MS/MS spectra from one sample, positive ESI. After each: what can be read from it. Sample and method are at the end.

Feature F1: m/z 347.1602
over 15% at m/z 81.0340 [C5H5O+]; 81.0704 [C6H9+]; 86.0969 [C5H12N+]; 95.0497 [C6H7O+]; 95.0861 [C7H11+]; 107.0863 [C8H11+]; 120.0808 [C8H10N+]; 125.0966 [C8H13O+]; 154.0870 [C8H12NO2+]; 200.1070 [C13H14NO+]; 206.1180 [C12H16NO2+]; 215.1188 [C13H15N2O+]; 241.0987 [C14H13N2O2+]; 241.1552; 256.1332; 257.0929 [C14H13N2O3+]; 258.1118; 269.1282; 273.1601 [C16H21N2O2+]; 275.2023; 283.1044; 287.1401 [C16H19N2O3+]; 301.1476; 302.1403 [C17H20NO4+]; 319.1576; 329.1489; 329.1864; 330.1345 [C18H20NO5+].
Tentative composition C18H23N2O5+. RT 9.9 min.

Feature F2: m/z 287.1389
over 15% at m/z 86.0972 [C5H12N+]; 128.1075 [C7H14NO+]; 132.0814 [C9H10N+]; 132.1024 [C6H14NO2+]; 241.1029.
up to 15% at m/z 69.0704; 72.0815 [C4H10N+]; 81.0340 [C5H5O+]; 84.0813 [C5H10N+]; 122.0604 [C7H8NO+]; 134.0965 [C9H12N+]; 137.0597 [C8H9O2+]; 156.1025 [C8H14NO2+]; 160.0759 [C10H10NO+]; 163.0754 [C10H11O2+]; 174.0218; 177.0548 [C10H9O3+]; 191.0704 [C11H11O3+]; 203.1556 [C13H19N2+]; 231.1505 [C14H19N2O+]; 242.0824 [C14H12NO3+]; 245.0812; 246.1122; 259.1445 [C15H19N2O2+]; 269.1259; 270.0771; 270.1128 [C16H16NO3+]; 270.1487.
Composition C16H19N2O3+; not identified further. RT 9.9 min.

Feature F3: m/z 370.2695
over 15% at m/z 70.0660 [C4H8N+]; 86.0972 [C5H12N+]; 126.0556 [C6H8NO2+]; 160.1339 [C8H18NO2+]; 173.0927 [C7H13N2O3+]; 183.1499 [C10H19N2O+]; 211.1450 [C11H19N2O2+]; 324.1225.
up to 15% at m/z 72.0815 [C4H10N+]; 81.0339 [C5H5O+]; 98.0604 [C5H8NO+]; 107.0494 [C7H7O+]; 109.0284 [C6H5O2+]; 114.0915 [C6H12NO+]; 116.0708 [C5H10NO2+]; 167.0704 [C9H11O3+]; 211.1092 [C10H15N2O3+]; 212.1283 [C11H18NO3+]; 217.0502; 227.1753; 229.1550 [C11H21N2O3+]; 273.2173; 275.1399; 296.1287; 298.1145; 342.1351; 352.1183; 352.1632.
Ion C19H36N3O4+, likely [M+H]+ of C19H35N3O4; structure open. RT 9.9 min.

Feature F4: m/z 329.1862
over 15% at m/z 81.0344 [C5H5O+]; 136.0761 [C8H10NO+]; 182.0813 [C9H12NO3+]; 186.0916 [C12H12NO+]; 311.1761 [C19H23N2O2+]; 329.1891 [C19H25N2O3+ (precursor)].
up to 15% at m/z 70.0660 [C4H8N+]; 81.0706 [C6H9+]; 86.0970 [C5H12N+]; 95.0498 [C6H7O+]; 121.0292 [C7H5O2+]; 137.0605 [C8H9O2+]; 142.1226 [C8H16NO+]; 165.0552 [C9H9O3+]; 166.0877 [C9H12NO2+]; 170.0817 [C8H12NO3+]; 170.1182 [C9H16NO2+]; 198.0929 [C13H12NO+]; 209.1292 [C11H17N2O2+]; 233.1092 [C16H13N2+]; 283.1079; 283.1423; 284.1298 [C17H18NO3+]; 302.1393; 306.1695; 311.1015; 311.1384; 312.0893.
Composition C19H25N2O3+; not identified further. RT 9.9 min.

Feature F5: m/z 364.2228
over 15% at m/z 205.1342 [C12H17N2O+]; 233.1292 [C13H17N2O2+]; 328.2034 [C19H26N3O2+]; 346.2127.
up to 15% at m/z 70.0658; 72.0814 [C4H10N+]; 81.0343; 86.0970 [C5H12N+]; 105.0704; 116.0714 [C5H10NO2+]; 134.0968; 136.0397 [C7H6NO2+]; 166.0871 [C9H12NO2+]; 221.1760; 232.0976 [C13H14NO3+]; 233.1020; 238.1086 [C12H16NO4+]; 251.1399 [C13H19N2O3+]; 252.1220; 290.1867; 300.2088 [C18H26N3O+]; 302.2231 [C18H28N3O+]; 318.1484; 320.1509; 336.1931 [C17H26N3O4+]; 346.1062; 346.1656; 364.2182.
Ion C19H30N3O4+, likely [M+H]+ of C19H29N3O4; structure open. RT 10.0 min.

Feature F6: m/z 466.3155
over 15% at m/z 86.0970 [C5H12N+]; 286.2541 [C20H32N+]; 304.2649 [C20H34NO+]; 448.3071 [C26H42NO5+].
up to 15% at m/z 70.0659 [C4H8N+]; 72.0815; 80.0925; 81.0341 [C5H5O+]; 97.0290; 107.0497 [C7H7O+]; 120.0810 [C8H10N+]; 126.0553 [C6H8NO2+]; 144.1025 [C7H14NO2+]; 158.0993; 194.1174; 225.7895; 273.1251; 275.1182; 278.1098; 353.1694; 466.3090.
Composition C26H44NO6+; not identified further. RT 10.0 min.

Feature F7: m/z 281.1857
over 15% at m/z 156.1387 [C9H18NO+]; 281.1868 [C15H25N2O3+ (precursor)].
up to 15% at m/z 70.0659 [C4H8N+]; 97.0655 [C6H9O+]; 124.1125; 157.1424; 166.1231 [C10H16NO+]; 185.1291; 194.1181; 253.1912.
Ion C15H25N2O3+, likely [M+H]+ of C15H24N2O3; structure open. Likely class: Carboxylic acids and derivatives. RT 10.0 min.

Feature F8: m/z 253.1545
over 15% at m/z 168.1023 [C9H14NO2+]; 236.1289 [C13H18NO3+].
up to 15% at m/z 88.0764; 123.0810; 139.0507; 149.0601; 207.1138.
Composition C13H21N2O3+; not identified further. RT 10.0 min.

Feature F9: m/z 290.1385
over 15% at m/z 149.0962 [C10H13O+]; 219.0898 [C12H13NO3+•]; 244.0969; 262.1453 [C15H20NO3+]; 272.0935; 272.1255; 290.1405 [C16H20NO4+ (precursor)].
up to 15% at m/z 70.0660 [C4H8N+]; 81.0342 [C5H5O+]; 86.0974 [C5H12N+]; 95.0136 [C5H3O2+]; 114.0557 [C5H8NO2+]; 120.0813 [C8H10N+]; 125.0238 [C6H5O3+]; 131.0500 [C9H7O+]; 142.0506 [C6H8NO3+]; 147.0815 [C10H11O+]; 161.0600 [C10H9O2+]; 175.0764 [C11H11O2+]; 177.0921 [C11H13O2+]; 180.1028 [C10H14NO2+]; 202.0873 [C12H12NO2+]; 216.1034 [C13H14NO2+]; 220.0968; 230.0822 [C13H12NO3+]; 244.1338 [C15H18NO2+]; 248.0929 [C13H14NO4+]; 272.0623.
Composition C16H20NO4+; not identified further. RT 10.1 min.

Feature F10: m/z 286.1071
over 15% at m/z 70.0659 [C4H8N+]; 120.0812 [C8H10N+]; 121.0288 [C7H5O2+]; 184.0756 [C12H10NO+]; 212.0541; 227.1771; 240.0662 [C14H10NO3+]; 245.1277; 258.0772 [C14H12NO4+]; 258.1131 [C15H16NO3+]; 268.1204; 286.1088 [C16H16NO4+ (precursor)].
up to 15% at m/z 81.0344 [C5H5O+]; 86.0973; 95.0129 [C5H3O2+]; 130.0869; 137.0600 [C8H9O2+]; 142.0505 [C6H8NO3+]; 194.0605 [C13H8NO+]; 208.0979; 231.1505; 240.1017; 240.1541; 244.0983 [C14H14NO3+]; 258.1497; 259.1459; 268.0633; 269.0827 [C16H13O4+].
Composition C16H16NO4+; not identified further. RT 10.1 min.

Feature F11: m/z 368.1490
over 15% at m/z 70.0659 [C4H8N+]; 144.1024 [C7H14NO2+]; 197.1293; 322.1452 [C20H20NO3+].
up to 15% at m/z 81.0340; 86.0972 [C5H12N+]; 134.0607 [C8H8NO+]; 152.1079; 188.1079; 228.1028; 257.0563; 260.0602; 323.1474; 350.1423; 368.1511 [C21H22NO5+ (precursor)].
Tentative composition C21H22NO5+. RT 10.1 min.

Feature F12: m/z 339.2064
over 15% at m/z 162.1156 [C10H14N2+•]; 230.1185 [C14H16NO2+]; 244.1342 [C15H18NO2+]; 339.2084 [C21H27N2O2+ (precursor)].
up to 15% at m/z 70.0659 [C4H8N+]; 81.0341 [C5H5O+]; 86.0973 [C5H12N+]; 95.0861 [C7H11+]; 109.0291 [C6H5O2+]; 116.0712 [C5H10NO2+]; 122.0971 [C8H12N+]; 137.0602 [C8H9O2+]; 146.0607 [C9H8NO+]; 148.0760 [C9H10NO+]; 152.0710 [C8H10NO2+]; 164.1081 [C10H14NO+]; 177.0555; 188.1443 [C13H18N+]; 196.1335 [C11H18NO2+]; 202.1472; 203.1080 [C13H15O2+]; 294.1162; 298.1808 [C19H24NO2+]; 307.1585; 317.1187; 321.0803; 322.1806 [C21H24NO2+]; 335.1287.
Tentative composition C21H27N2O2+. RT 10.1 min.

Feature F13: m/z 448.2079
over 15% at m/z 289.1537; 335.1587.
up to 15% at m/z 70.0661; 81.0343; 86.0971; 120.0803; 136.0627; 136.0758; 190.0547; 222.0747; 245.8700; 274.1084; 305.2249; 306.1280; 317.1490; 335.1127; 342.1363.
No confident match or formula. RT 10.1 min.

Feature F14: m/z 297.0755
over 15% at m/z 95.0135 [C5H3O2+]; 161.0602 [C10H9O2+]; 177.0551 [C10H9O3+]; 181.0652 [C13H9O+]; 181.1341; 199.0758 [C13H11O2+]; 201.0552 [C12H9O3+]; 227.0709 [C14H11O3+]; 255.0658 [C15H11O4+]; 265.0861; 279.0660 [C17H11O4+]; 297.0775 [C17H13O5+ (precursor)].
up to 15% at m/z 147.0448 [C9H7O2+]; 159.0447 [C10H7O2+]; 163.0397 [C9H7O3+]; 171.0810; 173.0603 [C11H9O2+]; 177.1027; 195.0811 [C14H11O+]; 209.0601 [C14H9O2+]; 223.0764 [C15H11O2+]; 226.0632; 237.0928; 239.0707 [C15H11O3+]; 240.0788; 241.0856; 251.0704 [C16H11O3+]; 269.0807.
Composition C17H13O5+; not identified further. RT 10.1 min.

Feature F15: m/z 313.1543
over 15% at m/z 313.1554 [C18H21N2O3+ (precursor)].
up to 15% at m/z 57.0706 [C4H9+]; 86.0971 [C5H12N+]; 95.0501 [C6H7O+]; 95.0868 [C7H11+]; 137.0601 [C8H9O2+]; 147.0921 [C9H11N2+]; 151.0396 [C8H7O3+]; 154.0867 [C8H12NO2+]; 154.1230 [C9H16NO+]; 174.0919 [C11H12NO+]; 181.1338 [C10H17N2O+]; 193.1350 [C11H17N2O+]; 203.1557; 226.1218; 229.0628 [C12H9N2O3+]; 242.1422 [C15H18N2O+•]; 243.1126; 253.0862 [C16H13O3+]; 253.1256; 255.1495 [C16H19N2O+]; 257.0564; 269.1283; 269.1642; 270.1371; 270.1731; 295.1447 [C18H19N2O2+]; 298.1699.
Ion C18H21N2O3+, likely [M+H]+ of C18H20N2O3; structure open. RT 10.1 min.

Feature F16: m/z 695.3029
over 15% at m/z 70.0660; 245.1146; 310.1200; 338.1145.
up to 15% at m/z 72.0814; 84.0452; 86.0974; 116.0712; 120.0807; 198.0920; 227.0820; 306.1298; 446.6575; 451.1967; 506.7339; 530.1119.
Not annotated. RT 10.2 min.

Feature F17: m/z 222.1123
over 15% at m/z 82.0659 [C5H8N+]; 110.0607 [C6H8NO+]; 113.0603 [C6H9O2+]; 138.0554 [C7H8NO2+]; 148.1124 [C10H14N+]; 177.1279; 194.1181 [C11H16NO2+]; 222.1133 [C12H16NO3+ (precursor)].
up to 15% at m/z 67.0549; 94.0657 [C6H8N+]; 95.0498 [C6H7O+]; 120.0812 [C8H10N+]; 137.1078; 164.0712; 166.0506; 176.0713; 176.1076 [C11H14NO+]; 178.0824; 180.1029; 187.0864; 195.1215; 204.0669; 204.1023 [C12H14NO2+].
Composition C12H16NO3+; not identified further. RT 10.2 min.

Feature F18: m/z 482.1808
over 15% at m/z 334.1079 [C20H16NO4+]; 395.1378 [C22H21NO6+•]; 464.1721 [C26H26NO7+]; 482.1820 [C26H28NO8+ (precursor)].
up to 15% at m/z 254.0827 [C15H12NO3+]; 306.1141 [C19H16NO3+]; 324.1243 [C19H18NO4+]; 335.1159; 336.1240 [C20H18NO4+]; 341.1270; 349.1324; 352.1187 [C20H18NO5+]; 353.1268 [C20H19NO5+•]; 354.1328 [C17H22O8+•]; 364.1178 [C18H20O8+•]; 370.1294 [C20H20NO6+]; 377.1259 [C19H21O8+]; 378.1342 [C22H20NO5+]; 380.1134 [C21H18NO6+]; 394.1303 [C22H20NO6+]; 396.1465 [C22H22NO6+]; 403.1427; 404.1513 [C24H22NO5+]; 418.1678 [C25H24NO5+]; 422.1626 [C24H24NO6+]; 428.1532; 436.1776 [C25H26NO6+]; 446.1620 [C26H24NO6+].
Composition C26H28NO8+; not identified further. RT 10.2 min.

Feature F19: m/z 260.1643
over 15% at m/z 86.0971 [C5H12N+]; 120.0812 [C8H10N+]; 188.1438 [C13H18N+]; 216.1389 [C14H18NO+]; 233.1655.
up to 15% at m/z 91.0549; 114.0918 [C6H12NO+]; 131.0495; 214.0867; 242.0814; 260.1656 [C16H22NO2+ (precursor)].
Composition C16H22NO2+; not identified further. Likely class: Carboxylic acids and derivatives. RT 10.2 min.

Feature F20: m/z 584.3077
over 15% at m/z 70.0660 [C4H8N+]; 116.0712 [C5H10NO2+]; 217.1344 [C13H17N2O+]; 245.1298 [C14H17N2O2+]; 263.1395 [C14H19N2O3+]; 322.1768 [C16H24N3O4+].
up to 15% at m/z 86.0970; 197.1298; 225.1268; 239.1404 [C12H19N2O3+]; 360.1914 [C16H28N2O7+•].
Ion C30H42N5O7+, likely [M+H]+ of C30H41N5O7; structure open. Likely class: Polypeptides. RT 10.2 min.
Chance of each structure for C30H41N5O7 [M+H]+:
  CCC(C)C(NC(=O)C1CCC(=O)N1)C(=O)N1CCCC1C(=O)NC(Cc1ccccc1)C(=O)N1CCCC1C(=O)O (in silico), p=0.12
  none of these, p=0.88

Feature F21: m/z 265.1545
over 15% at m/z 265.1555 [C14H21N2O3+ (precursor)].
up to 15% at m/z 69.0707 [C5H9+]; 72.0814 [C4H10N+]; 81.0341 [C5H5O+]; 81.0704 [C6H9+]; 85.0654 [C5H9O+]; 95.0862 [C7H11+]; 96.0451 [C5H6NO+]; 107.0857 [C8H11+]; 120.0811 [C8H10N+]; 135.1171 [C10H15+]; 148.1130 [C10H14N+]; 163.0758 [C10H11O2+]; 168.0792 [C9H12O3+•]; 176.1086 [C11H14NO+]; 177.1031 [C10H13N2O+]; 178.0865 [C10H12NO2+]; 182.9021; 192.1388 [C12H18NO+]; 205.1351 [C12H17N2O+]; 219.1146 [C12H15N2O2+]; 220.0977 [C12H14NO3+]; 220.1347 [C13H18NO2+]; 237.0916; 237.1239 [C12H17N2O3+]; 238.0873; 247.1434; 248.1295 [C14H18NO3+].
Composition C14H21N2O3+; not identified further. RT 10.2 min.

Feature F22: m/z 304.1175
over 15% at m/z 188.1076 [C12H14NO+]; 214.1234 [C14H16NO+]; 240.1026 [C15H14NO2+]; 244.0976 [C14H14NO3+]; 258.1130 [C15H16NO3+]; 286.1082 [C16H16NO4+].
up to 15% at m/z 143.0861; 171.0812; 186.1279; 189.1110; 215.1262; 216.0662; 216.1028; 241.1059; 245.1022; 259.1169; 268.0976 [C16H14NO3+]; 286.0700; 287.1100; 304.1191 [C16H18NO5+ (precursor)].
Ion C16H18NO5+, likely [M+H]+ of C16H17NO5; structure open. RT 10.2 min.

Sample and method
Source given for the study: cereal vinegar sediment (food)
Acquired on: Q Exactive HF-X
Sample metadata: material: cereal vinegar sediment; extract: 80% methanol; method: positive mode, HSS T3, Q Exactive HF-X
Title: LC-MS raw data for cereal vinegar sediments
Keywords: cereal vinegar sediment, LC-MS
Repository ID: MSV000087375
